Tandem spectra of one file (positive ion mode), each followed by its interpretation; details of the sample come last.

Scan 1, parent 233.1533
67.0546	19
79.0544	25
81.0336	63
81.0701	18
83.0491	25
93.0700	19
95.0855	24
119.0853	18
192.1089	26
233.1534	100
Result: Ion formula C15H21O2+; adduct and structure open. Observed at 4.3 min.
Fragment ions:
  67.0546 C5H7+ (loss of C10H14O2)
  79.0544 C6H7+ (loss of C9H14O2)
  81.0336 C5H5O+ (loss of C10H16O)
  81.0701 C6H9+ (loss of C9H12O2)
  83.0491 C5H7O+ (loss of C10H14O)
  93.0700 C7H9+ (loss of C8H12O2)
  95.0855 C7H11+ (loss of C8H10O2)
  119.0853 C9H11+ (loss of C6H10O2)
  233.1534 C15H21O2+ precursor

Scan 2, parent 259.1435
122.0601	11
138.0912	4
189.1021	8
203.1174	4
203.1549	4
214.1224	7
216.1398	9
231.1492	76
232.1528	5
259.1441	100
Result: Ion formula C15H19N2O2+; adduct and structure open. Observed at 4.3 min.
Fragment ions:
  122.0601 C7H8NO+ (loss of C8H11NO)
  138.0912 C8H12NO+ (loss of C7H7NO)
  189.1021 C11H13N2O+ (loss of C4H6O)
  203.1174 C12H15N2O+ (loss of C3H4O)
  203.1549 C13H19N2+ (loss of C2O2)
  214.1224 C14H16NO+ (loss of CH3NO)
  231.1492 C14H19N2O+ (loss of CO)
  259.1441 C15H19N2O2+ precursor

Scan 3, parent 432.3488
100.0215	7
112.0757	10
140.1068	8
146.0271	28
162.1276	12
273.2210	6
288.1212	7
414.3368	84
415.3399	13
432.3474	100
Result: C27H46NO3+; most likely C27H45NO3 as [M+H]+. No structure assigned. Class: Steroids and steroid derivatives. Observed at 4.3 min.
Fragment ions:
  112.0757 C6H10NO+
  140.1068 C8H14NO+
  162.1276 C11H16N+
  273.2210 C19H29O+ (loss of C8H17NO2)
  414.3368 C27H44NO2+ (loss of H2O)
  432.3474 C27H46NO3+ precursor

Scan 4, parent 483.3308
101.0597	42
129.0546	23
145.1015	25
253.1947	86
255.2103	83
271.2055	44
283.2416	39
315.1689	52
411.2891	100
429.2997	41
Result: C27H47O7+; most likely C27H46O7 as [M+H]+. No structure assigned. Class: Steroids and steroid derivatives. Observed at 4.3 min.
Fragment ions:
  101.0597 C5H9O2+
  129.0546 C6H9O3+
  145.1015 C11H13+
  253.1947 C19H25+
  255.2103 C19H27+
  411.2891 C27H39O3+ (loss of H8O4)
  429.2997 C27H41O4+ (loss of 3 H2O)

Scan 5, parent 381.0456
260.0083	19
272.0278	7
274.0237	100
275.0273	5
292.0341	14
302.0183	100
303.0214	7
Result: Ion formula C14H13ClF3N2O5+; adduct and structure open. Observed at 4.3 min.
Fragment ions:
  260.0083 C11H6ClF3NO+ (loss of C3H7NO4)
  272.0278 C12H9ClF2NO2+ (loss of C2H4FNO3)
  274.0237 C12H8ClF3NO+ (loss of C2H5NO4)
  292.0341 C12H10ClF3NO2+ (loss of C2H3NO3)
  302.0183 C13H8ClF3NO2+ (loss of CH5NO3)

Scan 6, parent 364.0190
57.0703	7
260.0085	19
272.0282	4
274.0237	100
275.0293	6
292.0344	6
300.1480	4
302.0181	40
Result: Ion formula C14H10ClF3NO5+; adduct and structure open. Another ion of the same compound would help confirm this. Observed at 4.4 min.
Fragment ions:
  57.0703 C4H9+
  260.0085 C11H6ClF3NO+ (loss of C3H4O4)
  272.0282 C12H9ClF2NO2+ (loss of C2HFO3)
  274.0237 C12H8ClF3NO+ (loss of C2H2O4)
  292.0344 C12H10ClF3NO2+ (loss of C2O3)
  302.0181 C13H8ClF3NO2+ (loss of CH2O3)

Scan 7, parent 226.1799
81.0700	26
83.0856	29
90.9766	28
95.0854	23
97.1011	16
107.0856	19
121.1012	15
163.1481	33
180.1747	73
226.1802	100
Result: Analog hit: FA 13:1;O2 | [M+H-H2O]+ | delta -0.9840 | +HN -O. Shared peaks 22, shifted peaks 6. That gives C13H24NO2+. Suggests O replaced by NH (such as acid to amide). The link is tentative. Observed at 4.4 min.
Fragment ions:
  81.0700 C6H9+ (loss of C7H15NO2)
  83.0856 C6H11+ (loss of C7H13NO2)
  95.0854 C7H11+ (loss of C6H13NO2)
  97.1011 C7H13+ (loss of C6H11NO2)
  107.0856 C8H11+ (loss of C5H13NO2)
  121.1012 C9H13+ (loss of C4H11NO2)
  163.1481 C12H19+ (loss of CH5NO2)
  180.1747 C12H22N+ (loss of CH2O2)
  226.1802 C13H24NO2+ precursor

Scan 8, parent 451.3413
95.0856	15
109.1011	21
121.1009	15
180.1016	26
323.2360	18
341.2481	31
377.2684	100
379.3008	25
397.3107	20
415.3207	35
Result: Ion formula C27H47O5+; adduct and structure open. Class: Steroids and steroid derivatives. Observed at 4.4 min.
Fragment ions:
  95.0856 C7H11+
  109.1011 C8H13+
  121.1009 C9H13+
  377.2684 C23H37O4+ (loss of C4H10O)
  379.3008 C27H39O+ (loss of H8O4)
  397.3107 C27H41O2+ (loss of 3 H2O)
  415.3207 C27H43O3+ (loss of 2 H2O)

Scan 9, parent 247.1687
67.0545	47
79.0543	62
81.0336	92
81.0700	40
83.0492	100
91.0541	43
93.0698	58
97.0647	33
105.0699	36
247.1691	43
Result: Ion formula C16H23O2+; adduct and structure open. Observed at 4.4 min.
Fragment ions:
  67.0545 C5H7+ (loss of C11H16O2)
  79.0543 C6H7+ (loss of C10H16O2)
  81.0336 C5H5O+ (loss of C11H18O)
  81.0700 C6H9+ (loss of C10H14O2)
  83.0492 C5H7O+ (loss of C11H16O)
  91.0541 C7H7+ (loss of C9H16O2)
  93.0698 C7H9+ (loss of C9H14O2)
  97.0647 C6H9O+ (loss of C10H14O)
  105.0699 C8H9+ (loss of C8H14O2)
  247.1691 C16H23O2+ precursor

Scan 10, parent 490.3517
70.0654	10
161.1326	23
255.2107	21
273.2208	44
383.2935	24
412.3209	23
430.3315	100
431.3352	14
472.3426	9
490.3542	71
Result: Ion formula C29H48NO5+; adduct and structure open. Class: Steroids and steroid derivatives. Observed at 4.4 min.
Fragment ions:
  70.0654 C4H8N+
  161.1326 C12H17+
  255.2107 C19H27+
  273.2208 C19H29O+
  383.2935 C26H39O2+ (loss of C3H9NO3)
  412.3209 C27H42NO2+ (loss of C2H6O3)
  430.3315 C27H44NO3+ (loss of C2H4O2)
  472.3426 C29H46NO4+ (loss of H2O)
  490.3542 C29H48NO5+ precursor

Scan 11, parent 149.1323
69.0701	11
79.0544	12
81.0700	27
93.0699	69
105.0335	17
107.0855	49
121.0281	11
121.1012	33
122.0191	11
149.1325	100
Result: Ion formula C11H17+; adduct and structure open. Observed at 4.4 min.
Fragment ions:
  69.0701 C5H9+ (loss of C6H8)
  79.0544 C6H7+ (loss of C5H10)
  81.0700 C6H9+ (loss of C5H8)
  93.0699 C7H9+ (loss of C4H8)
  107.0855 C8H11+ (loss of C3H6)
  121.1012 C9H13+ (loss of C2H4)
  149.1325 C11H17+ precursor

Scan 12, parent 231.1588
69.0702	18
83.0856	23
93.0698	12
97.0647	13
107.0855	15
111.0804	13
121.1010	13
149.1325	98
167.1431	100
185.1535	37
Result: C12H23O4+; most likely C12H22O4 as [M+H]+. No structure assigned. Class: Fatty Acyls. Observed at 4.4 min.
Ranked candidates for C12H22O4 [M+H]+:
  Dodecanedioic acid, O=C(O)CCCCCCCCCCC(=O)O: 40%
  not listed: 60%
Fragment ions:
  69.0702 C5H9+ (loss of C7H14O4)
  83.0856 C6H11+ (loss of C6H12O4)
  93.0698 C7H9+ (loss of C5H14O4)
  97.0647 C6H9O+ (loss of C6H14O3)
  107.0855 C8H11+ (loss of C4H12O4)
  111.0804 C7H11O+ (loss of C5H12O3)
  121.1010 C9H13+ (loss of C3H10O4)
  149.1325 C11H17+ (loss of CH6O4)
  167.1431 C11H19O+ (loss of CH2O2 + H2O)
  185.1535 C11H21O2+ (loss of CH2O2)

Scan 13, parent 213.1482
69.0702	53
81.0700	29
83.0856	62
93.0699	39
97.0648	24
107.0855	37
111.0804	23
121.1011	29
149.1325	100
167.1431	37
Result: Level 2: Dodecanedioic acid | C12H22O4 | [M+H-H2O]+ | O=C(O)CCCCCCCCCCC(=O)O Shorthand FA 12:1;O2. Chain isomers are possible. Class: Lipids and lipid-like molecules > Fatty Acyls. Observed at 4.4 min.
Fragment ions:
  69.0702 C5H9+ (loss of C7H12O3)
  81.0700 C6H9+ (loss of C6H12O3)
  83.0856 C6H11+ (loss of C6H10O3)
  93.0699 C7H9+ (loss of C5H12O3)
  97.0648 C6H9O+ (loss of C6H12O2)
  107.0855 C8H11+ (loss of C4H10O3)
  111.0804 C7H11O+ (loss of C5H10O2)
  121.1011 C9H13+ (loss of C3H8O3)
  149.1325 C11H17+ (loss of CH2O2 + H2O)
  167.1431 C11H19O+ (loss of CH2O2)

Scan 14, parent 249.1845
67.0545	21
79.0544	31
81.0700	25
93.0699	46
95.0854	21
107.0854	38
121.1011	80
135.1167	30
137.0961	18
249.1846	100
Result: Ion formula C16H25O2+; adduct and structure open. Observed at 4.5 min.
Fragment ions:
  67.0545 C5H7+ (loss of C11H18O2)
  79.0544 C6H7+ (loss of C10H18O2)
  81.0700 C6H9+ (loss of C10H16O2)
  93.0699 C7H9+ (loss of C9H16O2)
  95.0854 C7H11+ (loss of C9H14O2)
  107.0854 C8H11+ (loss of C8H14O2)
  121.1011 C9H13+ (loss of C7H12O2)
  135.1167 C10H15+ (loss of C6H10O2)
  137.0961 C9H13O+ (loss of C7H12O)
  249.1846 C16H25O2+ precursor

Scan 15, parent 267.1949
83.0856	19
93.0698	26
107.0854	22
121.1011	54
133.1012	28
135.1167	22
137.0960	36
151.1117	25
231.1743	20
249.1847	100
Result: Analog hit: FA 18:2;O3 | [M+H-2H2O]+ | delta -26.0157 | -C2H2. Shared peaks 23, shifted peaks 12. Ion formula C16H27O3+. Treat the relationship as a lead only. Observed at 4.5 min.
Fragment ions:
  83.0856 C6H11+ (loss of C10H16O3)
  93.0698 C7H9+ (loss of C9H18O3)
  107.0854 C8H11+ (loss of C8H16O3)
  121.1011 C9H13+ (loss of C7H14O3)
  133.1012 C10H13+ (loss of C6H14O3)
  135.1167 C10H15+ (loss of C6H12O3)
  137.0960 C9H13O+ (loss of C7H14O2)
  151.1117 C10H15O+ (loss of C6H12O2)
  231.1743 C16H23O+ (loss of 2 H2O)
  249.1847 C16H25O2+ (loss of H2O)

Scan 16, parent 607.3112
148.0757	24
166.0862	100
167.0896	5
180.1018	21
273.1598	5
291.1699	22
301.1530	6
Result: C33H43N4O7+; most likely C33H42N4O7 as [M+H]+. No structure assigned. Class: Tetrapyrroles and derivatives. Observed at 4.5 min.
Fragment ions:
  148.0757 C9H10NO+
  166.0862 C9H12NO2+
  180.1018 C10H14NO2+
  273.1598 C16H21N2O2+
  291.1699 C16H23N2O3+

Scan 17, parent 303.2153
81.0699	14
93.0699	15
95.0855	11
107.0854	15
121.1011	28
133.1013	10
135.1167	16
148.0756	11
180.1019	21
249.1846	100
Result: C16H31O5+; most likely C16H30O5 as [M+H]+. No structure assigned. Class: Fatty Acyls. Observed at 4.5 min.
Fragment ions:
  81.0699 C6H9+
  93.0699 C7H9+
  95.0855 C7H11+
  107.0854 C8H11+ (loss of C8H20O5)
  121.1011 C9H13+ (loss of C7H18O5)
  133.1013 C10H13+ (loss of C6H18O5)
  135.1167 C10H15+ (loss of C6H16O5)
  249.1846 C16H25O2+ (loss of 3 H2O)

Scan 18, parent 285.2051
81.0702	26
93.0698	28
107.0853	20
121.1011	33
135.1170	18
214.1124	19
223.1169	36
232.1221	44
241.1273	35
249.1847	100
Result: Ion formula C16H29O4+; adduct and structure open. Observed at 4.5 min.
Fragment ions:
  81.0702 C6H9+
  93.0698 C7H9+ (loss of C9H20O4)
  107.0853 C8H11+ (loss of C8H18O4)
  121.1011 C9H13+ (loss of C7H16O4)
  135.1170 C10H15+ (loss of C6H14O4)
  249.1847 C16H25O2+ (loss of 2 H2O)

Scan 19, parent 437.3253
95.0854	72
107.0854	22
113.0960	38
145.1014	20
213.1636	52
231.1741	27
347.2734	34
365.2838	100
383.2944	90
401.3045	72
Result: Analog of 5beta-Bufol (CC(CCCC(C)(O)CO)C1CCC2C3C(O)CC4CC(O)CCC4(C)C3CC(O)C12C); mass difference -16.0313, -CH4. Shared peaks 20, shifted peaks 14. Likely C26H44O5, observed as [M+H]+. The link is tentative. Observed at 4.5 min.
Fragment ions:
  95.0854 C7H11+
  107.0854 C8H11+
  145.1014 C11H13+
  213.1636 C16H21+
  347.2734 C26H35+ (loss of H10O5)
  365.2838 C26H37O+ (loss of H8O4)
  383.2944 C26H39O2+ (loss of 3 H2O)
  401.3045 C26H41O3+ (loss of 2 H2O)

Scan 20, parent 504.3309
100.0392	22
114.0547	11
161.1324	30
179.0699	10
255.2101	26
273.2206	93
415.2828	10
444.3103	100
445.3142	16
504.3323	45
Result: Ion formula C29H46NO6+; adduct and structure open. Class: Steroids and steroid derivatives. Observed at 4.6 min.
Fragment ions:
  100.0392 C4H6NO2+
  114.0547 C5H8NO2+
  161.1324 C12H17+
  179.0699 C10H11O3+
  255.2101 C19H27+
  273.2206 C19H29O+
  415.2828 C26H39O4+ (loss of C3H7NO2)
  444.3103 C27H42NO4+ (loss of C2H4O2)
  504.3323 C29H46NO6+ precursor

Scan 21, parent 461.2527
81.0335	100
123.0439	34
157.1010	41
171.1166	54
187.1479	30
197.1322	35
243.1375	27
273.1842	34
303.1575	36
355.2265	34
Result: C26H37O7+; most likely C26H36O7 as [M+H]+. No structure assigned. Observed at 4.6 min.
Fragment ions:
  81.0335 C5H5O+
  123.0439 C7H7O2+
  157.1010 C12H13+
  171.1166 C13H15+
  187.1479 C14H19+
  197.1322 C15H17+
  243.1375 C16H19O2+
  273.1842 C18H25O2+ (loss of C8H12O5)
  355.2265 C23H31O3+ (loss of C3H6O4)

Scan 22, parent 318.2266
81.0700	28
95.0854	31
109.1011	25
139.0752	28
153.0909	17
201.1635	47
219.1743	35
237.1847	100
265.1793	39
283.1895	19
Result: C16H32NO5+; most likely C16H28O5 as [M+NH4]+. No structure assigned. Observed at 4.6 min.
Fragment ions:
  81.0700 C6H9+
  95.0854 C7H11+
  109.1011 C8H13+
  139.0752 C8H11O2+ (loss of C8H21NO3)
  153.0909 C9H13O2+ (loss of C7H19NO3)
  201.1635 C15H21+ (loss of CH11NO5)
  219.1743 C15H23O+ (loss of CH9NO4)
  237.1847 C15H25O2+ (loss of CH7NO3)
  265.1793 C16H25O3+ (loss of 2 H2O + NH3)
  283.1895 C16H27O4+ (loss of H2O + NH3)

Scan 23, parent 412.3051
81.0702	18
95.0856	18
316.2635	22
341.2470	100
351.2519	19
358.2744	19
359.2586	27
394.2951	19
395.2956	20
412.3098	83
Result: Ion formula C23H42NO5+; adduct and structure open. Observed at 4.6 min.
Ranked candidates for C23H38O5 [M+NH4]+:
  CC12CCC(O)CC1CC(O)C1C2CC(O)C2(C)C(CCCC(=O)O)CCC12: 16%
  CC(CCC(=O)O)C1CCC2C1C(O)CC1C2C(O)CC2CC(O)CCC21C: 13%
  Norcholic acid, CC(CC(=O)O)C1CCC2C3C(O)CC4CC(O)CCC4(C)C3CC(O)C12C: 12%
  Noravicholic acid, CC(CC(=O)O)C1C(O)CC2C3C(O)CC4CC(O)CCC4(C)C3CCC21C: 5%
  CC(CCC(=O)O)C1CCC2C3C(O)CC4CC(O)CCC4C3CC(O)C12C: 5%
  not listed: 49%
Fragment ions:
  81.0702 C6H9+
  95.0856 C7H11+
  316.2635 C21H34NO+ (loss of C2H8O4)
  341.2470 C23H33O2+ (loss of H9NO3)
  351.2519 C21H35O4+ (loss of C2H7NO)
  358.2744 C23H36NO2+ (loss of 3 H2O)
  359.2586 C23H35O3+ (loss of 2 H2O + NH3)
  394.2951 C23H40NO4+ (loss of H2O)
  412.3098 C23H42NO5+ precursor

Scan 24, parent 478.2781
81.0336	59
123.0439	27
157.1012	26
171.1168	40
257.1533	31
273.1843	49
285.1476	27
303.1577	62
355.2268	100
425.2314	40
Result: C26H40NO7+; most likely C26H36O7 as [M+NH4]+. No structure assigned. Observed at 4.6 min.
Fragment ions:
  81.0336 C5H5O+
  123.0439 C7H7O2+
  157.1012 C12H13+
  171.1168 C13H15+
  257.1533 C17H21O2+
  273.1843 C18H25O2+
  285.1476 C18H21O3+ (loss of C8H19NO4)
  303.1577 C18H23O4+ (loss of C8H17NO3)
  355.2268 C23H31O3+ (loss of C3H9NO4)
  425.2314 C26H33O5+ (loss of 2 H2O + NH3)

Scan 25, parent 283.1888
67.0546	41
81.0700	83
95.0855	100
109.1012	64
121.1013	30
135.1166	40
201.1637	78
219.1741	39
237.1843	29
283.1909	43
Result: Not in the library, but it fragments like Nephrosteranic acid (CCCCCCCCCCCC1OC(=O)C(C)C1C(=O)O) offset by -16.0313 = -CH4. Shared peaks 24, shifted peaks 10. Ion C16H27O4+, neutral C16H26O4. The link is tentative. May be an in-source fragment of scan 22. Observed at 4.6 min.
Fragment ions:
  67.0546 C5H7+
  81.0700 C6H9+
  95.0855 C7H11+ (loss of C9H16O4)
  109.1012 C8H13+ (loss of C8H14O4)
  121.1013 C9H13+ (loss of C7H14O4)
  135.1166 C10H15+ (loss of C6H12O4)
  201.1637 C15H21+ (loss of CH6O4)
  219.1741 C15H23O+ (loss of CH2O2 + H2O)
  283.1909 C16H27O4+ precursor

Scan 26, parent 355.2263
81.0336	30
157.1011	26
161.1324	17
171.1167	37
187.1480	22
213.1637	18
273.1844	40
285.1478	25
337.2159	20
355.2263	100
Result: Ion formula C23H31O3+; adduct and structure open. Observed at 4.6 min.
Fragment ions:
  81.0336 C5H5O+
  157.1011 C12H13+ (loss of C11H18O3)
  161.1324 C12H17+ (loss of C11H14O3)
  171.1167 C13H15+ (loss of C10H16O3)
  187.1480 C14H19+ (loss of C9H12O3)
  213.1637 C16H21+ (loss of C7H10O3)
  273.1844 C18H25O2+ (loss of C5H6O)
  285.1478 C18H21O3+ (loss of C5H10)
  337.2159 C23H29O2+ (loss of H2O)
  355.2263 C23H31O3+ precursor

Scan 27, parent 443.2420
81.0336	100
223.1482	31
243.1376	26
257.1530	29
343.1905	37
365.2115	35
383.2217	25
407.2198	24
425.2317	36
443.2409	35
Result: Ion formula C26H35O6+; adduct and structure open. Observed at 4.6 min.
Fragment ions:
  81.0336 C5H5O+
  223.1482 C17H19+
  243.1376 C16H19O2+
  257.1530 C17H21O2+ (loss of C9H14O4)
  343.1905 C21H27O4+ (loss of C5H8O2)
  365.2115 C24H29O3+ (loss of C2H6O3)
  383.2217 C24H31O4+ (loss of C2H4O2)
  407.2198 C26H31O4+ (loss of 2 H2O)
  425.2317 C26H33O5+ (loss of H2O)
  443.2409 C26H35O6+ precursor

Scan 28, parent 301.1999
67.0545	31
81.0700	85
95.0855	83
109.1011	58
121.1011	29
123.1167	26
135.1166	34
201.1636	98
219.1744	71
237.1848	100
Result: Level 3: related to the [M+H]+ ion of a known compound, O=C(O)CCCCCCCCCCC(=O)CCCCC(=O)O, with -CH2 (-14.0157 Da). 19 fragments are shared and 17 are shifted. Formula C16H28O5, [M+H]+. Likely change: one CH2 fewer (demethylated form or lower homolog). The link is tentative. Observed at 4.6 min.
Fragment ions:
  67.0545 C5H7+
  81.0700 C6H9+
  95.0855 C7H11+
  109.1011 C8H13+ (loss of C8H16O5)
  121.1011 C9H13+ (loss of C7H16O5)
  123.1167 C9H15+ (loss of C7H14O5)
  135.1166 C10H15+ (loss of C6H14O5)
  201.1636 C15H21+ (loss of CH8O5)
  219.1744 C15H23O+ (loss of CH6O4)
  237.1848 C15H25O2+ (loss of CH2O2 + H2O)

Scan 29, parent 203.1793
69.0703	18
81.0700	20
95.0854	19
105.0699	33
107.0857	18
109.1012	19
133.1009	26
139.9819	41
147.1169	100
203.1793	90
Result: Ion formula C15H23+; adduct and structure open. Observed at 4.7 min.
Fragment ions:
  69.0703 C5H9+ (loss of C10H14)
  81.0700 C6H9+ (loss of C9H14)
  95.0854 C7H11+ (loss of C8H12)
  105.0699 C8H9+ (loss of C7H14)
  107.0857 C8H11+ (loss of C7H12)
  109.1012 C8H13+ (loss of C7H10)
  133.1009 C10H13+ (loss of C5H10)
  147.1169 C11H15+ (loss of C4H8)
  203.1793 C15H23+ precursor

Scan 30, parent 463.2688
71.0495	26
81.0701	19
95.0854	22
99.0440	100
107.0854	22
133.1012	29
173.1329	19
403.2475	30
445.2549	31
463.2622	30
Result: Ion formula C26H39O7+; adduct and structure open. Observed at 4.7 min.
Fragment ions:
  71.0495 C4H7O+
  81.0701 C6H9+
  95.0854 C7H11+
  99.0440 C5H7O2+
  107.0854 C8H11+
  133.1012 C10H13+
  173.1329 C13H17+
  403.2475 C24H35O5+ (loss of C2H4O2)

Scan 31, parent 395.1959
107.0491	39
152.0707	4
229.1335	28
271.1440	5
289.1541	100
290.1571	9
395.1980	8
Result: C23H27N2O4+; most likely C23H26N2O4 as [M+H]+. No structure assigned. Observed at 4.7 min.
Fragment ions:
  107.0491 C7H7O+
  152.0707 C8H10NO2+
  229.1335 C14H17N2O+ (loss of C9H10O3)
  271.1440 C16H19N2O2+ (loss of C7H8O2)
  289.1541 C16H21N2O3+ (loss of C7H6O)
  395.1980 C23H27N2O4+ precursor

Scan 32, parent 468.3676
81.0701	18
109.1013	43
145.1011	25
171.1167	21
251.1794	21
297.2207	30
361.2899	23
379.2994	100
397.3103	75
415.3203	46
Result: C27H50NO5+; most likely C27H46O5 as [M+NH4]+. No structure assigned. Class: Steroids and steroid derivatives. Observed at 4.8 min.
Fragment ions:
  81.0701 C6H9+
  109.1013 C8H13+
  145.1011 C11H13+
  171.1167 C13H15+
  251.1794 C19H23+
  379.2994 C27H39O+ (loss of H11NO4)
  397.3103 C27H41O2+ (loss of H9NO3)
  415.3203 C27H43O3+ (loss of 2 H2O + NH3)

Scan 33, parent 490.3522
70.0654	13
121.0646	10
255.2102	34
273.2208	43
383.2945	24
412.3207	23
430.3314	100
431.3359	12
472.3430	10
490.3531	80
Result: Ion formula C29H48NO5+; adduct and structure open. Class: Steroids and steroid derivatives. Observed at 4.8 min.
Fragment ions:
  70.0654 C4H8N+
  121.0646 C8H9O+
  255.2102 C19H27+
  273.2208 C19H29O+
  383.2945 C26H39O2+ (loss of C3H9NO3)
  412.3207 C27H42NO2+ (loss of C2H6O3)
  430.3314 C27H44NO3+ (loss of C2H4O2)
  472.3430 C29H46NO4+ (loss of H2O)
  490.3531 C29H48NO5+ precursor

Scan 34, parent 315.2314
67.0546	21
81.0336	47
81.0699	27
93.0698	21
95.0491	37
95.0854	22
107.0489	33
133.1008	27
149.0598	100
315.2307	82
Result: Ion formula C21H31O2+; adduct and structure open. Observed at 4.8 min.
Fragment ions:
  67.0546 C5H7+
  81.0336 C5H5O+
  81.0699 C6H9+
  93.0698 C7H9+
  95.0491 C6H7O+
  95.0854 C7H11+
  107.0489 C7H7O+
  133.1008 C10H13+ (loss of C11H18O2)
  149.0598 C9H9O2+ (loss of C12H22)
  315.2307 C21H31O2+ precursor

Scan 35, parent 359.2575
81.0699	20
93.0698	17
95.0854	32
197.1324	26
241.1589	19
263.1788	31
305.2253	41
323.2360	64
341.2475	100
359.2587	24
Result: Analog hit: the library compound | CC(CCC(=O)O)C1CCC2C3CC(=O)C4CC(O)CCC4(C)C3CCC12C | [M+H-H2O]+ | delta -14.0157 | -CH2. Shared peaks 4, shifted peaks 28. Ion formula C23H35O3+. Treat the relationship as a lead only. Observed at 4.8 min.
Fragment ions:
  81.0699 C6H9+
  93.0698 C7H9+
  95.0854 C7H11+
  197.1324 C15H17+ (loss of C8H18O3)
  241.1589 C17H21O+ (loss of C6H14O2)
  305.2253 C23H29+ (loss of 3 H2O)
  323.2360 C23H31O+ (loss of 2 H2O)
  341.2475 C23H33O2+ (loss of H2O)
  359.2587 C23H35O3+ precursor

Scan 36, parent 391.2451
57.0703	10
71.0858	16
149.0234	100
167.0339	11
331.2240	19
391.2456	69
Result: C21H36NaO5+; most likely C21H36O5 as [M+Na]+. No structure assigned. Observed at 4.8 min.
Ranked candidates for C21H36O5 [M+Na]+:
  1,2r-diacetoxy-4r-hydroxy-n-heptadeca-16-yne, C#CCCCCCCCCCCCC(O)CC(COC(C)=O)OC(C)=O: 10%
  [(2R,4R)-2-acetyloxy-1-hydroxyheptadec-16-yn-4-yl] acetate, C#CCCCCCCCCCCCC(CC(CO)OC(C)=O)OC(C)=O: 10%
  1,4r-diacetoxy-2r-hydroxy-n-heptadec-16-yne, C#CCCCCCCCCCCCC(CC(O)COC(C)=O)OC(C)=O: 4%
  not listed: 76%
Fragment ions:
  57.0703 C4H9+
  71.0858 C5H11+
  149.0234 C8H5O3+
  167.0339 C8H7O4+
  331.2240 C19H32NaO3+ (loss of C2H4O2)
  391.2456 C21H36NaO5+ precursor

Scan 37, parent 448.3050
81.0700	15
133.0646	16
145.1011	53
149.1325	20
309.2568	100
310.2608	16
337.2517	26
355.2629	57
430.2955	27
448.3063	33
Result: Ion formula C26H42NO5+; adduct and structure open. Class: Steroids and steroid derivatives. Observed at 4.8 min.
Fragment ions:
  81.0700 C6H9+
  133.0646 C9H9O+
  145.1011 C11H13+
  149.1325 C11H17+
  309.2568 C23H33+ (loss of C3H9NO5)
  337.2517 C24H33O+ (loss of C2H9NO4)
  355.2629 C24H35O2+ (loss of C2H7NO3)
  430.2955 C26H40NO4+ (loss of H2O)
  448.3063 C26H42NO5+ precursor

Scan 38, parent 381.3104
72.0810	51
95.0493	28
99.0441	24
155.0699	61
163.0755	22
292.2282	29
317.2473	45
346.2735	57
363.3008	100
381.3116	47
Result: C22H41N2O3+; most likely C22H40N2O3 as [M+H]+. No structure assigned. Observed at 4.8 min.
Fragment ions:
  72.0810 C4H10N+
  95.0493 C6H7O+
  99.0441 C5H7O2+
  155.0699 C8H11O3+
  163.0755 C10H11O2+
  292.2282 C18H30NO2+ (loss of C4H11NO)
  317.2473 C21H33O2+ (loss of CH8N2O)
  346.2735 C22H36NO2+ (loss of H2O + NH3)
  363.3008 C22H39N2O2+ (loss of H2O)
  381.3116 C22H41N2O3+ precursor

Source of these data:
Sample origin: Homo sapiens
MS platform: Q Exactive
Treatment: stored dry (no buffer)
Material: stool
Method: C18 RP UHPLC positive, Q Exactive
Study: Neurogerm Core buffer-stored samples.
